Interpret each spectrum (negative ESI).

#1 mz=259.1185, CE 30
121.0298;100% <C7H5O2- loss of C5H14O4>|87.0090;85% <C3H3O3- loss of C9H16O3>|259.1198;66% <C12H19O6- (precursor)>|143.0714;55% <C7H11O3- loss of C5H8O3>|73.0951;38%|59.0140;36% <C2H3O2->|103.1017;29%
-> Ion formula C12H19O6-; adduct and structure open. tR 1247 s.

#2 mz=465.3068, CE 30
59.0138;100% <C2H3O2->|405.2860;40% <C21H41O7- loss of C2H4O2>|406.2884;2%|87.0089;2%|121.0286;1%|94.9807;1%|97.0656;1%|387.2761;1%|57.0344;1%
-> Precursor ion composition C23H45O9-; no structure assigned. tR 1252 s.

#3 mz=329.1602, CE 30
59.0138;100% <C2H3O2->|329.1602;78% <C16H25O7- (precursor)>|143.0712;39% <C7H11O3- loss of C9H14O4>|87.0086;30% <C3H3O3->|235.9726;23%|311.2223;10%|113.0607;10% <C6H9O2->|97.0659;10% <C6H9O->|57.0346;9% <C3H5O->|311.1512;8%|73.0296;8% <C3H5O2->|295.2274;8%|99.0452;8% <C5H7O2->|125.0605;6% <C7H9O2->|87.0450;5% <C4H7O2->|139.0765;5% <C8H11O2- loss of C8H14O5>|185.0840;4%|183.1022;4% <C10H15O3- loss of C6H10O4>
-> Ion formula C16H25O7-; adduct and structure open. tR 1264 s.

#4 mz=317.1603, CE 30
59.0138;100% <C2H3O2->|99.0450;61% <C5H7O2->|317.1601;39% <C15H25O7- (precursor)>|87.0086;31% <C3H3O3->|57.0345;22% <C3H5O->|226.9856;20%|113.0605;18% <C6H9O2->|143.0714;15% <C7H11O3- loss of C8H14O4>|235.9738;14%|257.1403;14% <C13H21O5- loss of C2H4O2>|95.0504;10% <C6H7O->|97.0660;8% <C6H9O->|257.1035;8% <C12H17O6- loss of C3H8O>|145.0508;7% <C6H9O4- loss of C9H16O3>|127.0765;6% <C7H11O2- loss of C8H14O5>|87.0451;6% <C4H7O2->|259.1180;6% <C12H19O6- loss of C3H6O>|73.0294;5% <C3H5O2->
-> Ion formula C15H25O7-; adduct and structure open. tR 1264 s.

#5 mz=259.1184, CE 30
87.0091;100% <C3H3O3- loss of C9H16O3>|59.0139;69% <C2H3O2->|58.0469;65%|148.9608;64%
-> Ion formula C12H19O6-; adduct and structure open. tR 1263 s.
Candidates for C12H20O6 [M-H]-, with the chance of each: 8-[(2S,4S)-2,4-dihydroxy-3-oxooxolan-2-yl]octanoic acid, O=C(O)CCCCCCCC1(O)OCC(O)C1=O: 0.18 | none of these: 0.82

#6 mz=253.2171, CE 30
253.2170;100% <C16H29O2- (precursor)>|209.1546;20% <C13H21O2- loss of C3H8>|171.1029;10%|127.0763;6% <C7H11O2- loss of C9H18>|59.0136;2% <C2H3O2- loss of C14H26>|57.0343;2% <C3H5O- loss of C13H24O>|171.0660;2%|151.0765;2%|87.0086;2%|209.0795;1%|97.0650;1% <C6H9O- loss of C10H20O>|111.0082;1%|191.1080;1%|210.1564;1%|73.0291;1% <C3H5O2- loss of C13H24>|165.1283;1% <C11H17O- loss of C5H12O>|89.0242;1%|64.0965;1%
-> Likely formula C16H30O2 ([M-H]-, ion C16H29O2-). Class: Fatty Acyls. tR 1253 s.

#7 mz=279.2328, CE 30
279.2329;100% <C18H31O2- (precursor)>|59.0138;3% <C2H3O2->|121.0294;2%|57.0348;1% <C3H5O->|73.0294;1% <C3H5O2->
-> Likely formula C18H32O2 ([M-H]-, ion C18H31O2-). tR 1267 s.
Candidates for C18H32O2 [M-H]-, with the chance of each: 4-(4-pentylcyclohexyl)cyclohexane-1-carboxylic acid, CCCCCC1CCC(C2CCC(C(=O)O)CC2)CC1: 0.41 | CCCCCCC1OCC2(CO)C(C)C=C(C)C1C2C: 0.03 | 1-cyclohexyl-4-pentylcyclohexane-1-carboxylic acid, CCCCCC1CCC(C(=O)O)(C2CCCCC2)CC1: 0.03 | CCCCCCCC1CCC2CC(C(=O)O)CCC2C1: 0.03 | none of these: 0.50

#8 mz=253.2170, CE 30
253.2170;100% <C16H29O2- (precursor)>|209.1545;12% <C13H21O2- loss of C3H8>|171.1025;8%|127.0761;4% <C7H11O2- loss of C9H18>|59.0137;3% <C2H3O2- loss of C14H26>|151.0767;1%|97.0654;1% <C6H9O- loss of C10H20O>|171.0651;1%|111.0444;1% <C6H7O2- loss of C10H22>|73.0297;1% <C3H5O2- loss of C13H24>|57.0345;1% <C3H5O- loss of C13H24O>|115.0400;1%|87.0091;1%|209.0801;1%|137.1087;1%|80.0449;1%|153.0920;1% <C9H13O2- loss of C7H16>|227.7762;1%
-> Likely formula C16H30O2 ([M-H]-, ion C16H29O2-). Class: Fatty Acyls. tR 1269 s.

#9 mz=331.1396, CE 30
59.0139;100% <C2H3O2->|171.0395;17%|148.9965;16%|99.0785;15%
-> Ion formula C15H23O8-; adduct and structure open. tR 1252 s.

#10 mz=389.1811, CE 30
59.0138;100% <C2H3O2->|355.4203;2%|67.0626;1%|128.9846;1%
-> Ion formula C18H29O9-; adduct and structure open. tR 1251 s.

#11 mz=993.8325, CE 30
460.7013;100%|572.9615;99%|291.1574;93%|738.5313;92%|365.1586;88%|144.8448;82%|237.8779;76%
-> No confident match or formula. tR 1269 s.

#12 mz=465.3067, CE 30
59.0138;100% <C2H3O2->|405.2858;38% <C21H41O7- loss of C2H4O2>|406.2881;2%|121.0296;2%|87.0086;2%|94.9803;1%|97.0658;1%|405.2151;1%
-> Formula only (level 4): ion C23H45O9-; adduct uncertain. tR 1247 s.

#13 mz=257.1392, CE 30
257.1403;100% <C13H21O5- (precursor)>|87.0085;38% <C3H3O3- loss of C10H18O2>|153.0918;31% <C9H13O2- loss of C4H8O3>|59.0138;26% <C2H3O2- loss of C11H18O3>|97.0658;20% <C6H9O- loss of C7H12O4>|83.0499;18% <C5H7O- loss of C8H14O4>|57.0345;17% <C3H5O->|203.9730;16%|112.9859;15%|99.0453;12% <C5H7O2- loss of C8H14O3>|155.0712;12% <C8H11O3- loss of C5H10O2>|213.1134;12% <C11H17O4- loss of C2H4O>|163.0181;11%|73.0297;11% <C3H5O2- loss of C10H16O3>|137.0611;11% <C8H9O2- loss of C5H12O3>|197.0829;11%|113.0608;10% <C6H9O2- loss of C7H12O3>|195.1036;10% <C11H15O3- loss of C2H6O2>
-> Ion formula C13H21O5-; adduct and structure open. tR 1251 s.

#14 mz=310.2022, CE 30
98.0246;100% <C4H4NO2->|266.2124;22% <C16H28NO2- loss of CO2>|248.2010;15% <C16H26NO- loss of CH2O3>|310.2040;7% <C17H28NO4- (precursor)>|223.2073;4%|59.0140;3%|267.1956;3%|292.1928;2%|142.0748;2%|121.0298;2%|65.9821;1%
-> Likely formula C17H29NO4 ([M-H]-, ion C17H28NO4-). tR 1259 s.

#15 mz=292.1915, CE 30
193.1603;100% <C13H21O- loss of C4H5NO2>|248.2024;52% <C16H26NO- loss of CO2>|59.0140;40% <C2H3O2->|58.9084;35%|173.9852;32%
-> Ion formula C17H26NO3-; adduct and structure open. tR 1262 s.

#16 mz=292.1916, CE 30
193.1606;100% <C13H21O- loss of C4H5NO2>|248.2023;75% <C16H26NO- loss of CO2>|59.0137;46% <C2H3O2->|196.8338;27%
-> Ion formula C17H26NO3-; adduct and structure open. tR 1251 s.

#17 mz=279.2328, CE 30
279.2328;100% <C18H31O2- (precursor)>|59.0137;4% <C2H3O2->|73.0295;1% <C3H5O2->|121.0294;1%|236.9226;1%|153.0903;1%|112.0772;1%
-> Likely formula C18H32O2 ([M-H]-, ion C18H31O2-). tR 1261 s.
Candidates for C18H32O2 [M-H]-, with the chance of each: 4-(4-pentylcyclohexyl)cyclohexane-1-carboxylic acid, CCCCCC1CCC(C2CCC(C(=O)O)CC2)CC1: 0.41 | CCCCCCC1OCC2(CO)C(C)C=C(C)C1C2C: 0.03 | 1-cyclohexyl-4-pentylcyclohexane-1-carboxylic acid, CCCCCC1CCC(C(=O)O)(C2CCCCC2)CC1: 0.03 | CCCCCCCC1CCC2CC(C(=O)O)CCC2C1: 0.03 | none of these: 0.50

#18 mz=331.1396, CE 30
59.0138;100% <C2H3O2->|271.1169;19%|89.1248;14%
-> Ion formula C15H23O8-; adduct and structure open. tR 1246 s.

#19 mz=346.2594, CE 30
59.0138;100% <C2H3O2->|235.9737;25%|140.1338;16%|295.8203;16%|136.0237;15%
-> Ion formula C18H36NO5-; adduct and structure open. tR 1246 s.

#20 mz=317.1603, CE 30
59.0138;100% <C2H3O2->|99.0453;66% <C5H7O2->|177.8190;47%|87.0088;45% <C3H3O3->
-> Ion formula C15H25O7-; adduct and structure open. tR 1258 s.

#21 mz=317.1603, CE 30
99.0451;100% <C5H7O2->|59.0137;93% <C2H3O2->|317.1594;64% <C15H25O7- (precursor)>|87.0089;58% <C3H3O3->|211.7765;38%|64.9880;37% <HO4->|244.0185;34%
-> Ion formula C15H25O7-; adduct and structure open. tR 1247 s.

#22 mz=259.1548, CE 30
121.0294;100% <C7H5O2- loss of C6H18O3>|87.0087;92% <C3H3O3- loss of C10H20O2>|59.0139;73% <C2H3O2->|259.1558;71% <C13H23O5- (precursor)>|203.9493;25%
-> Ion formula C13H23O5-; adduct and structure open. tR 1246 s.

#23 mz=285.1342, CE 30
59.0137;100% <C2H3O2->|87.0087;18% <C3H3O3- loss of C11H18O3>|198.8651;14%
-> Ion formula C14H21O6-; adduct and structure open. tR 1244 s.

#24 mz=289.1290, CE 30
59.0138;100% <C2H3O2->|228.9751;14%|60.0172;12%|204.9746;8%|186.9627;5%|232.8286;3%|227.9712;2%
-> Ion formula C13H21O7-; adduct and structure open. Another ion of the same compound would help confirm this. tR 1248 s.

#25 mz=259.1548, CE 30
259.1552;100% <C13H23O5- (precursor)>|87.0087;99% <C3H3O3- loss of C10H20O2>|59.0137;85% <C2H3O2->|121.0296;78% <C7H5O2- loss of C6H18O3>|143.0713;57% <C7H11O3- loss of C6H12O2>
-> Ion formula C13H23O5-; adduct and structure open. tR 1251 s.

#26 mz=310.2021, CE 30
98.0246;100% <C4H4NO2->|266.2129;20% <C16H28NO2- loss of CO2>|248.2015;14% <C16H26NO- loss of CH2O3>|223.2065;5% <C15H27O- loss of C2HNO3>|292.1924;5% <C17H26NO3- loss of H2O>|267.1972;4%|59.0139;2%|213.1500;1%|172.1072;1%|97.0660;1%|239.1677;1%|164.9955;1%
-> Likely formula C17H29NO4 ([M-H]-, ion C17H28NO4-). tR 1248 s.

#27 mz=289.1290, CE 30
59.0138;100% <C2H3O2->|60.0172;10%|204.9748;10%|228.9748;9%|186.9649;4%|229.9828;3%|74.9932;2%|188.9846;2%
-> Ion formula C13H21O7-; adduct and structure open. Another ion of the same compound would help confirm this. tR 1242 s.

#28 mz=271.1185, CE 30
271.1194;100% <C13H19O6- (precursor)>|87.0087;45% <C3H3O3- loss of C10H16O3>|59.0137;44% <C2H3O2->|183.1027;42% <C10H15O3- loss of C3H4O3>|227.1289;32% <C12H19O4- loss of CO2>|213.1496;23%|238.8710;14%|97.0658;14% <C6H9O- loss of C7H10O5>|73.0296;13% <C3H5O2- loss of C10H14O4>|57.0347;13% <C3H5O->|139.0765;11% <C8H11O2- loss of C5H8O4>|189.0773;9% <C8H13O5- loss of C5H6O>|99.0450;8% <C5H7O2- loss of C8H12O4>|225.1870;8%|173.0460;8% <C7H9O5- loss of C6H10O>|129.0561;8% <C6H9O3- loss of C7H10O3>|150.9890;8%|111.0452;8% <C6H7O2- loss of C7H12O4>
-> Ion formula C13H19O6-; adduct and structure open. tR 1250 s.

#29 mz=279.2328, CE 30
279.2329;100% <C18H31O2- (precursor)>|59.0137;3% <C2H3O2->|121.0295;1%|73.0292;1% <C3H5O2->|57.0344;1% <C3H5O->|246.1287;1%|153.0919;1% <C9H13O2- loss of C9H18>|167.0702;1%
-> Likely formula C18H32O2 ([M-H]-, ion C18H31O2-). tR 1272 s.
Candidates for C18H32O2 [M-H]-, with the chance of each: 4-(4-pentylcyclohexyl)cyclohexane-1-carboxylic acid, CCCCCC1CCC(C2CCC(C(=O)O)CC2)CC1: 0.41 | CCCCCCC1OCC2(CO)C(C)C=C(C)C1C2C: 0.03 | 1-cyclohexyl-4-pentylcyclohexane-1-carboxylic acid, CCCCCC1CCC(C(=O)O)(C2CCCCC2)CC1: 0.03 | CCCCCCCC1CCC2CC(C(=O)O)CCC2C1: 0.03 | none of these: 0.50

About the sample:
Species: Caenorhabditis elegans
Mass spectrometer: Thermo Orbitrap ID-X Tribrid
Method: negative mode lipidomics, C18
Material: whole worms (day 1 adults)
Time: day 1 adult
Medium: NGM plates with OP50, 51 mM NaCl
Genotype: wild type
This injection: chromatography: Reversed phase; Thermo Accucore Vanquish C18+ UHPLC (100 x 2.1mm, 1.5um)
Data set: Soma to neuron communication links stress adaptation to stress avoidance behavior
